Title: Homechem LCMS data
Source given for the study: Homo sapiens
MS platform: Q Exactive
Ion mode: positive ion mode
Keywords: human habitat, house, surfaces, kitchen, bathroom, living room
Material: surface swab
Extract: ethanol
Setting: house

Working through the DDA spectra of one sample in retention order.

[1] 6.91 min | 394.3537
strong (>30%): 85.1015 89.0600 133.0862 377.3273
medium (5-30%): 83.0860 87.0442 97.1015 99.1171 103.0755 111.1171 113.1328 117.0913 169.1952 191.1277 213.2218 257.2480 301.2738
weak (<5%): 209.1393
Ion C21H48NO5+, likely [M+NH4]+ of C21H44O5; structure open. Likely class: Organooxygen compounds. Estimated probability 0.97.
Peaks: m/z 377.3273 C21H45O5+ loss of NH3 | m/z 301.2738 C18H37O3+ loss of C3H11NO2 | m/z 213.2218 C14H29O+ | m/z 209.1393 C9H21O5+ | m/z 191.1277 C9H19O4+ | m/z 169.1952 C12H25+ | m/z 117.0913 C6H13O2+ | m/z 113.1328 C8H17+ | m/z 111.1171 C8H15+ | m/z 103.0755 C5H11O2+ | m/z 99.1171 C7H15+ | m/z 97.1015 C7H13+ | m/z 87.0442 C4H7O2+ | m/z 85.1015 C6H13+ | m/z 83.0860 C6H11+
Chance of each structure for C21H44O5 [M+NH4]+: 0.27 2-[2-[2-(2-tridecoxyethoxy)ethoxy]ethoxy]ethanol, CCCCCCCCCCCCCOCCOCCOCCOCCO | 0.04 CCCCCCCCCCCCOCCCOCCOCCOCCO (in silico) | 0.69 other

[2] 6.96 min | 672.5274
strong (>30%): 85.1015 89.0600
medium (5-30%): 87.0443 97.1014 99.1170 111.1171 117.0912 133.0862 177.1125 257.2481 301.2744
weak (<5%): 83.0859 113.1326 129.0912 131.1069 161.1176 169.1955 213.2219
Ion C34H74NO11+, likely [M+NH4]+ of C34H70O11; structure open. Likely class: Organooxygen compounds. Estimated probability 0.96.
Peaks: m/z 301.2744 C18H37O3+ | m/z 257.2481 C16H33O2+ | m/z 177.1125 C8H17O4+ | m/z 161.1176 C8H17O3+ | m/z 133.0862 C6H13O3+ | m/z 117.0912 C6H13O2+ | m/z 111.1171 C8H15+ | m/z 99.1170 C7H15+ | m/z 97.1014 C7H13+ | m/z 89.0600 C4H9O2+ | m/z 87.0443 C4H7O2+ | m/z 85.1015 C6H13+ | m/z 83.0859 C6H11+

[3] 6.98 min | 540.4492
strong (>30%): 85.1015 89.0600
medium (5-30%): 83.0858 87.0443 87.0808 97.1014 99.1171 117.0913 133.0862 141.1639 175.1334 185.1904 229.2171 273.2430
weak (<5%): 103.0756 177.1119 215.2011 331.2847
Ion C28H62NO8+, likely [M+NH4]+ of C28H58O8; structure open. Likely class: Organooxygen compounds. Estimated probability 0.96.
Peaks: m/z 273.2430 C16H33O3+ | m/z 229.2171 C14H29O2+ | m/z 215.2011 C13H27O2+ | m/z 185.1904 C12H25O+ | m/z 175.1334 C9H19O3+ | m/z 141.1639 C10H21+ | m/z 117.0913 C6H13O2+ | m/z 103.0756 C5H11O2+ | m/z 99.1171 C7H15+ | m/z 97.1014 C7H13+ | m/z 87.0808 C5H11O+ | m/z 87.0443 C4H7O2+ | m/z 85.1015 C6H13+ | m/z 83.0858 C6H11+

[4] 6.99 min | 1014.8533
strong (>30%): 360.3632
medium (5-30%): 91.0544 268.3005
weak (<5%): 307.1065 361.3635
Unassigned.

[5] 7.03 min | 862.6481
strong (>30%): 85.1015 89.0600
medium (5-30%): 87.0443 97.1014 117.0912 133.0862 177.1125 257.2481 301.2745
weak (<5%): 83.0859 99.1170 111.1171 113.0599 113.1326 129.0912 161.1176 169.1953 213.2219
Ion C43H92NO15+, likely [M+NH4]+ of C43H88O15; structure open. Estimated probability 0.93.
Peaks: m/z 301.2745 C18H37O3+ | m/z 257.2481 C16H33O2+ | m/z 177.1125 C8H17O4+ | m/z 161.1176 C8H17O3+ | m/z 133.0862 C6H13O3+ | m/z 117.0912 C6H13O2+ | m/z 111.1171 C8H15+ | m/z 99.1170 C7H15+ | m/z 97.1014 C7H13+ | m/z 89.0600 C4H9O2+ | m/z 87.0443 C4H7O2+ | m/z 85.1015 C6H13+
Chance of each structure for C43H88O15 [M+NH4]+: 0.30 CCCCCCCCCCCCCCCOCCOCCOCCOCCOCCOCCOCCOCCOCCOCCOCCOCCOCCOCCO | 0.70 other

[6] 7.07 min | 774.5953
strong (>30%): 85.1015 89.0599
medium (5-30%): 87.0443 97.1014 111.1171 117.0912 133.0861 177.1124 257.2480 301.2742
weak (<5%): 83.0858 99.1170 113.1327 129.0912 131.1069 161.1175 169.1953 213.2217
Ion C39H84NO13+, likely [M+NH4]+ of C39H80O13; structure open. Estimated probability 0.96.
Peaks: m/z 301.2742 C18H37O3+ | m/z 257.2480 C16H33O2+ | m/z 177.1124 C8H17O4+ | m/z 161.1175 C8H17O3+ | m/z 133.0861 C6H13O3+ | m/z 117.0912 C6H13O2+ | m/z 111.1171 C8H15+ | m/z 99.1170 C7H15+ | m/z 97.1014 C7H13+ | m/z 89.0599 C4H9O2+ | m/z 87.0443 C4H7O2+ | m/z 85.1015 C6H13+ | m/z 83.0858 C6H11+
Chance of each structure for C39H80O13 [M+NH4]+: 0.49 CCCCCCCCCCCCCCCOCCOCCOCCOCCOCCOCCOCCOCCOCCOCCOCCOCCO | 0.51 other

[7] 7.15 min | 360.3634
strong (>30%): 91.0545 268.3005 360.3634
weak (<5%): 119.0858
[M]+ of C25H46N: Cetalkonium, CCCCCCCCCCCCCCCC[N+](C)(C)Cc1ccccc1, or an isomer much like it. Estimated probability 0.97.
Peaks: m/z 360.3634 C25H46N+ precursor | m/z 268.3005 C18H38N+ loss of C7H8 | m/z 119.0858 C9H11+ | m/z 91.0545 C7H7+
Chance of each structure for C25H46N [M]+: 0.97 Cetalkonium, CCCCCCCCCCCCCCCC[N+](C)(C)Cc1ccccc1 | 0.03 other

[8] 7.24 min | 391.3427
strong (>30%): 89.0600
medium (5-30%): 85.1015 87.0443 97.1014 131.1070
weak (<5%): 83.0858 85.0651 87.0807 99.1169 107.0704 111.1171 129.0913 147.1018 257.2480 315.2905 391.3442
Ion C22H47O5+, likely [M+H]+ of C22H46O5; structure open. Likely class: Organooxygen compounds. Estimated probability 0.99.
Peaks: m/z 391.3442 C22H47O5+ precursor | m/z 131.1070 C7H15O2+ | m/z 97.1014 C7H13+ | m/z 87.0443 C4H7O2+ | m/z 85.1015 C6H13+
Chance of each structure for C22H46O5 [M+H]+: 0.13 CCCCCCCCCCCCOCCOCCOCC(C)OCC(C)O (in silico) | 0.11 CCCCCCCCCCCCOCC(C)OCC(C)OCCOCCO | 0.76 other
